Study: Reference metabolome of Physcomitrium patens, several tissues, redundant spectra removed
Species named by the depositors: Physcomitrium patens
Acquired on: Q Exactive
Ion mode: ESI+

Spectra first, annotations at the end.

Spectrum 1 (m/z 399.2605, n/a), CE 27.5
69.071:3
70.066:100 "C4H8N+"
72.081:5 "C4H10N+"
74.032:2
77.080:2
86.097:49 "C5H12N+"
87.100:3
98.984:2
110.072:2
116.072:3
125.001:2
160.940:2
169.032:2
173.092:68 "C7H13N2O3+"
176.997:2
184.073:16 "C7H10N3O3+"
199.181:5 "C11H23N2O+"
222.034:2
249.924:3
286.052:3
Spectrum 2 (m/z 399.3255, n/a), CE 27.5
55.055:19 "C4H7+"
67.055:40 "C5H7+"
69.071:29 "C5H9+"
71.050:30 "C4H7O+"
79.055:15 "C6H7+"
81.070:90 "C6H9+"
86.041:13
91.055:34 "C7H7+"
93.070:90 "C7H9+"
95.086:100 "C7H11+"
101.960:13
105.070:66 "C8H9+"
107.086:87 "C8H11+"
109.102:43 "C8H13+"
111.081:26 "C7H11O+"
119.086:69 "C9H11+"
121.101:49 "C9H13+"
133.101:39 "C10H13+"
135.117:36 "C10H15+"
145.101:33 "C11H13+"
147.117:26 "C11H15+"
149.133:33 "C11H17+"
161.132:35 "C12H17+"
163.148:64 "C12H19+"
173.132:26
175.148:26 "C13H19+"
189.163:15 "C14H21+"
199.148:19
381.315:29 "C27H41O+ (loss of H2O)"
Spectrum 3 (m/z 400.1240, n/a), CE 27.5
53.039:1
55.019:1
65.039:1
69.034:6 "C4H5O+"
73.029:1
81.034:7 "C5H5O+"
85.029:9 "C4H5O2+"
87.008:3
92.050:3
97.029:4
99.044:1
105.019:2
109.028:5 "C6H5O2+"
110.060:100 "C6H8NO+"
111.044:1
127.039:6 "C6H7O3+"
129.019:1
134.060:2
145.050:2
152.071:70 "C8H10NO2+"
159.029:2
Spectrum 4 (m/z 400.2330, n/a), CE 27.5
55.055:28 "C4H7+"
67.055:41 "C5H7+"
69.034:14 "C4H5O+"
69.071:52 "C5H9+"
81.071:50 "C6H9+"
83.086:23 "C6H11+"
84.045:100
93.071:27 "C7H9+"
95.050:19 "C6H7O+"
95.086:91 "C7H11+"
97.065:17 "C6H9O+"
97.102:14 "C7H13+"
102.055:63
105.071:29 "C8H9+"
107.086:29 "C8H11+"
109.101:96 "C8H13+"
119.086:40 "C9H11+"
121.102:20 "C9H13+"
130.050:40
133.102:34 "C10H13+"
135.117:19 "C10H15+"
137.096:22 "C9H13O+"
147.117:30 "C11H15+"
148.061:41
149.134:15 "C11H17+"
161.133:27 "C12H17+"
165.164:41 "C12H21+"
189.164:86 "C14H21+"
199.149:31 "C15H19+"
207.175:69 "C14H23O+ (loss of C6H11NO6)"
217.160:43 "C15H21O+ (loss of C5H13NO6)"
235.169:70 "C15H23O2+ (loss of C5H11NO5)"
271.190:47 "C15H27O4+ (loss of C5H7NO3)"
364.217:19
382.220:54
400.235:25 "precursor"
Spectrum 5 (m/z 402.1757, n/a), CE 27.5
55.019:16 "C3H3O+"
69.034:32 "C4H5O+"
81.034:22 "C5H5O+"
85.029:100 "C4H5O2+"
87.008:19 "C3H3O3+"
91.055:32 "C7H7+"
97.029:29 "C5H5O2+"
99.044:14 "C5H7O2+"
101.925:9
105.019:56 "C3H5O4+"
109.029:27 "C6H5O2+"
119.086:36 "C9H11+"
127.039:61 "C6H7O3+"
133.933:8
145.049:12 "C6H9O4+"
231.050:17 "C9H11O7+ (loss of C9H17NO2)"
250.043:12
353.052:10
Spectrum 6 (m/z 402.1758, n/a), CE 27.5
85.029:2
91.055:5 "C7H7+"
104.062:1
117.070:2
119.086:100 "C9H11+"
120.089:1
127.039:1
133.101:1
Spectrum 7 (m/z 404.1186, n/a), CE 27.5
53.039:5 "C4H5+"
55.019:3
57.034:2
61.029:3
65.039:2
69.034:16 "C4H5O+"
71.050:2
73.029:3
81.034:17 "C5H5O+"
85.029:40 "C4H5O2+"
87.008:10 "C3H3O3+"
97.029:25 "C5H5O2+"
99.044:5 "C5H7O2+"
105.019:17 "C3H5O4+"
109.029:18 "C6H5O2+"
117.018:2
121.029:100 "C7H5O2+"
127.039:32 "C6H7O3+"
129.019:2
145.050:14 "C6H9O4+"
159.029:8 "C6H7O5+"
213.040:2
231.050:8 "C9H11O7+ (loss of C7H11NO4)"
237.999:2
238.811:2
242.990:2
351.069:3
352.801:2
369.083:2
Spectrum 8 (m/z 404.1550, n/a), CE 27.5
52.002:3
53.040:4 "C4H5+"
55.019:5 "C3H3O+"
57.034:4 "C3H5O+"
61.029:5 "C2H5O2+"
68.998:4 "C3HO2+"
69.034:33 "C4H5O+"
73.029:6 "C3H5O2+"
81.034:22 "C5H5O+"
85.029:100 "C4H5O2+"
87.008:26 "C3H3O3+"
97.029:25 "C5H5O2+"
99.045:10 "C5H7O2+"
105.019:47 "C3H5O4+"
108.045:4 "C6H6NO+"
109.029:22 "C6H5O2+"
121.065:24 "C8H9O+"
127.039:51 "C6H7O3+"
145.049:21 "C6H9O4+"
159.030:9 "C6H7O5+"
163.075:4 "C10H11O2+"
189.040:5 "C7H9O6+"
195.089:3
205.087:4
228.165:4
229.086:6
231.051:11 "C9H11O7+ (loss of C8H15NO3)"
249.062:5
389.475:5
Spectrum 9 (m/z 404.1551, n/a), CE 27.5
55.019:11 "C3H3O+"
69.034:44 "C4H5O+"
81.034:34 "C5H5O+"
85.029:100 "C4H5O2+"
87.008:26 "C3H3O3+"
97.029:53 "C5H5O2+"
99.044:20 "C5H7O2+"
105.019:60 "C3H5O4+"
109.029:28 "C6H5O2+"
121.065:26 "C8H9O+"
127.039:68 "C6H7O3+"
145.050:25 "C6H9O4+"
159.028:11
163.075:12 "C10H11O2+"
189.039:15 "C7H9O6+"
229.085:19
231.050:17 "C9H11O7+ (loss of C8H15NO3)"
247.097:11
308.227:10
367.721:10
377.185:10
390.901:11
Spectrum 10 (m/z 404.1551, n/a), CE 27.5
56.050:4
57.034:5 "C3H5O+"
69.034:58 "C4H5O+"
70.066:5
71.050:7 "C4H7O+"
78.957:5
81.034:40 "C5H5O+"
85.029:68 "C4H5O2+"
87.008:18 "C3H3O3+"
93.070:8 "C7H9+"
97.029:82 "C5H5O2+"
99.044:26 "C5H7O2+"
105.019:20 "C3H5O4+"
109.029:14 "C6H5O2+"
121.065:33 "C8H9O+"
127.039:100 "C6H7O3+"
145.049:59 "C6H9O4+"
151.943:6
169.008:6
170.799:6
231.050:47 "C9H11O7+ (loss of C8H15NO3)"
249.061:18 "C9H13O8+ (loss of C8H13NO2)"
364.651:6
Spectrum 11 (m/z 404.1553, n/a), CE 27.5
55.019:17 "C3H3O+"
69.034:42 "C4H5O+"
72.082:16
81.034:26 "C5H5O+"
81.071:14 "C6H9+"
84.045:43
85.029:87 "C4H5O2+"
86.097:100
87.008:20 "C3H3O3+"
91.054:21 "C7H7+"
97.029:49 "C5H5O2+"
105.019:44 "C3H5O4+"
109.029:25 "C6H5O2+"
127.039:68 "C6H7O3+"
140.977:14
145.050:35 "C6H9O4+"
146.118:23
275.161:17
Spectrum 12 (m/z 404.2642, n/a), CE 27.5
55.055:14 "C4H7+"
56.050:7 "C3H6N+"
67.055:27 "C5H7+"
69.071:13 "C5H9+"
81.070:40 "C6H9+"
83.086:11 "C6H11+"
84.045:100 "C4H6NO+"
85.065:7 "C5H9O+"
91.055:9 "C7H7+"
93.071:8 "C7H9+"
95.086:7 "C7H11+"
102.055:39 "C4H8NO2+"
105.070:12 "C8H9+"
107.086:13 "C8H11+"
109.101:44 "C8H13+"
113.078:5
121.101:12 "C9H13+"
123.117:18 "C9H15+"
127.113:7 "C8H15O+"
130.050:69 "C5H8NO3+"
133.831:6
148.060:99 "C5H10NO4+"
209.177:8
221.189:9
237.243:7
328.352:8
368.245:10 "C20H34NO5+ (loss of 2 H2O)"
386.255:23 "C20H36NO6+ (loss of H2O)"
Spectrum 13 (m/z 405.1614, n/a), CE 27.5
56.050:3
84.045:100 "C4H6NO+"
85.029:2
94.066:1
97.029:2
101.071:9 "C4H9N2O+"
102.056:12 "C4H8NO2+"
122.060:7 "C7H8NO+"
130.050:84 "C5H8NO3+"
147.076:51 "C5H11N2O3+"
148.060:3
149.071:2
150.055:3
168.066:15 "C8H10NO3+"
195.077:5 "C9H11N2O3+"
196.061:4
213.087:5 "C9H13N2O4+ (loss of C6H12N2O5)"
241.082:4
242.065:2
259.092:4
276.119:19 "C10H18N3O6+ (loss of C5H7NO3)"
405.160:7 "precursor"
Spectrum 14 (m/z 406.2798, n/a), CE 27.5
70.066:10 "C4H8N+"
81.034:14 "C5H5O+"
84.045:31 "C4H6NO+"
93.997:9
96.045:100 "C5H6NO+"
97.030:13 "C5H5O2+"
98.060:20 "C5H8NO+"
108.119:10
113.075:10
126.055:30 "C6H8NO2+"
127.039:11 "C6H7O3+"
144.066:55 "C6H10NO3+"
157.897:10
207.038:10
218.092:10
247.226:10
370.256:16
Spectrum 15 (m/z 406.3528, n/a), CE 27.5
70.066:34
84.045:10
86.092:8
86.097:8
88.076:18
96.045:19
114.092:10
116.138:8
132.102:25
144.066:14
176.128:11 "C8H18NO3+"
387.676:10
399.754:9
406.352:100 "precursor"
Spectrum 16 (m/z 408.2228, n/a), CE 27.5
60.045:100 "C2H6NO+"
68.050:21 "C4H6N+"
69.034:9 "C4H5O+"
69.071:16 "C5H9+"
72.045:29 "C3H6NO+"
74.025:20 "C2H4NO2+"
81.034:8 "C5H5O+"
84.045:14 "C4H6NO+"
85.029:16 "C4H5O2+"
86.061:7 "C4H8NO+"
96.045:34 "C5H6NO+"
97.029:17 "C5H5O2+"
98.061:16 "C5H8NO+"
112.040:32 "C5H6NO2+"
113.024:17 "C5H5O3+"
114.055:79 "C5H8NO2+"
115.039:10 "C5H7O3+"
116.071:6 "C5H10NO2+"
124.039:35 "C6H6NO2+"
125.023:26 "C6H5O3+"
130.050:7 "C5H8NO3+"
132.066:52 "C5H10NO3+"
142.050:79 "C6H8NO3+"
150.077:20 "C5H12NO4+"
154.050:7 "C7H8NO3+"
156.066:15 "C7H10NO3+"
160.060:32 "C6H10NO4+"
166.051:6 "C8H8NO3+"
174.076:8 "C7H12NO4+"
178.071:30 "C6H12NO5+"
184.061:8 "C8H10NO4+"
196.082:34 "C6H14NO6+"
202.071:55 "C8H12NO5+"
220.081:79 "C8H14NO6+ (loss of C10H20O3)"
238.093:15 "C8H16NO7+ (loss of C10H18O2)"
262.093:10 "C10H16NO7+ (loss of C8H18O2)"
Spectrum 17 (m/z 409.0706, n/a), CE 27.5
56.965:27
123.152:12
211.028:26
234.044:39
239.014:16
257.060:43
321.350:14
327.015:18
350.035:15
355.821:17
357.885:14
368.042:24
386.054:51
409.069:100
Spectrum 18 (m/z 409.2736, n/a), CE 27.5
67.055:42 "C5H7+"
79.055:19 "C6H7+"
81.070:57 "C6H9+"
91.055:53 "C7H7+"
93.070:66 "C7H9+"
95.050:52 "C6H7O+"
95.086:59 "C7H11+"
97.066:15 "C6H9O+"
105.070:100 "C8H9+"
107.086:29 "C8H11+"
109.065:15 "C7H9O+"
117.070:17 "C9H9+"
119.086:96 "C9H11+"
121.065:19 "C8H9O+"
121.102:19 "C9H13+"
123.081:31 "C8H11O+"
129.070:17 "C10H9+"
131.086:20 "C10H11+"
133.101:35 "C10H13+"
135.081:22 "C9H11O+"
142.078:26 "C11H10+•"
145.101:43 "C11H13+"
147.080:16 "C10H11O+"
147.117:24 "C11H15+"
151.076:30 "C9H11O2+"
157.101:26 "C12H13+"
165.091:27 "C10H13O2+"
169.102:15 "C13H13+"
171.117:15 "C13H15+"
175.111:26
181.102:14 "C14H13+"
221.153:46 "C14H21O2+ (loss of C13H16O)"
278.800:14
303.997:14
345.131:19
409.271:34 "precursor"

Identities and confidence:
1 (399.2605): Likely formula C19H34N4O5 ([M+H]+, ion C19H35N4O5+).
2 (399.3255): Ion formula C27H43O2+; adduct and structure open.
3 (400.1240): Best ion formula, uncertain: C17H22NO10+.
4 (400.2330): Best ion formula, uncertain: C20H34NO7+.
5 (402.1757): Likely formula C18H24O9 ([M+NH4]+, ion C18H28NO9+).
Candidates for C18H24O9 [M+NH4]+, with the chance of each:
  O=C(O)CC(=O)OCC1OC(OCCCc2ccccc2)C(O)C(O)C1O (in silico) (18%)
  something else (82%)
6 (402.1758): Likely formula C18H24O9 ([M+NH4]+, ion C18H28NO9+).
7 (404.1186): Ion formula C16H22NO11+; adduct and structure open.
8 (404.1550): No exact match. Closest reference: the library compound, Cc1cc(OC2OC(COC(=O)CC(=O)O)C(O)C(O)C2O)c(C(C)C)cc1O ([M+NH4]+ 432.1864), shifted by -28.0313 (-C2H4). 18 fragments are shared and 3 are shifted. So [M+NH4]+ of C17H22O10. The scaffold is a hypothesis.
9 (404.1551): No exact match. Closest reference: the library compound, Cc1cc(OC2OC(COC(=O)CC(=O)O)C(O)C(O)C2O)c(C(C)C)cc1O ([M+NH4]+ 432.1864), shifted by -28.0313 (-C2H4). 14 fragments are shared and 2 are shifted. Likely C17H22O10, observed as [M+NH4]+. The link is tentative.
10 (404.1551): Likely formula C17H22O10 ([M+NH4]+, ion C17H26NO10+).
Candidates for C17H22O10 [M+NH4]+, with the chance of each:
  O=C(O)CC(=O)OCC1OC(OCCc2ccc(O)cc2)C(O)C(O)C1O (15%)
  O=C(O)CC(=O)OCC1OC(Oc2ccc(CCO)cc2)C(O)C(O)C1O (in silico) (5%)
  something else (80%)
11 (404.1553): Ion formula C17H26NO10+; adduct and structure open.
12 (404.2642): Likely formula C20H37NO7 ([M+H]+, ion C20H38NO7+). Likely class: Carboxylic acids and derivatives.
Candidates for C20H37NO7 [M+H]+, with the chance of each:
  O=C(O)CCC(NC(=O)CC(O)CCCCCCCCCCCCO)C(=O)O (in silico) (5%)
  CCCC(O)CCCCCCCCC(O)CC(=O)NC(CCC(=O)O)C(=O)O (in silico) (4%)
  2-(14,15-dihydroxypentadecanoylamino)pentanedioic acid, O=C(O)CCC(NC(=O)CCCCCCCCCCCCC(O)CO)C(=O)O (4%)
  something else (87%)
13 (405.1614): Likely formula C15H24N4O9 ([M+H]+, ion C15H25N4O9+). Likely class: Carboxylic acids and derivatives.
Candidates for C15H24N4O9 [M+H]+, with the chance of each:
  NC(=O)CCC(NC(=O)CCC(NC(=O)CCC(N)C(=O)O)C(=O)O)C(=O)O (44%)
  something else (56%)
14 (406.2798): Ion formula C20H40NO7+; adduct and structure open.
Candidates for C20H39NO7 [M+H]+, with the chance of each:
  CCCCCCCCCCCC(O)CC(=O)NC(C=O)C(O)C(O)C(O)CO (11%)
  CCCCCCCCCCCC(O)CC(=O)NC1C(O)OC(CO)C(O)C1O (in silico) (9%)
  CCCCCCCCCCCCC(O)C(=O)NC(C=O)C(O)C(O)C(O)CO (9%)
  O=CC(NC(=O)CCCCCCCCCCCCCO)C(O)C(O)C(O)CO (8%)
  CCCCCCCCCCCCC(O)C(=O)NC1C(O)OC(CO)C(O)C1O (in silico) (4%)
  something else (59%)
15 (406.3528): Formula only (level 4): ion C22H48NO5+; adduct uncertain.
16 (408.2228): Likely formula C18H33NO9 ([M+H]+, ion C18H34NO9+). Likely class: Carboxylic acids and derivatives.
17 (409.0706): No annotation.
18 (409.2736): Ion formula C27H37O3+; adduct and structure open.
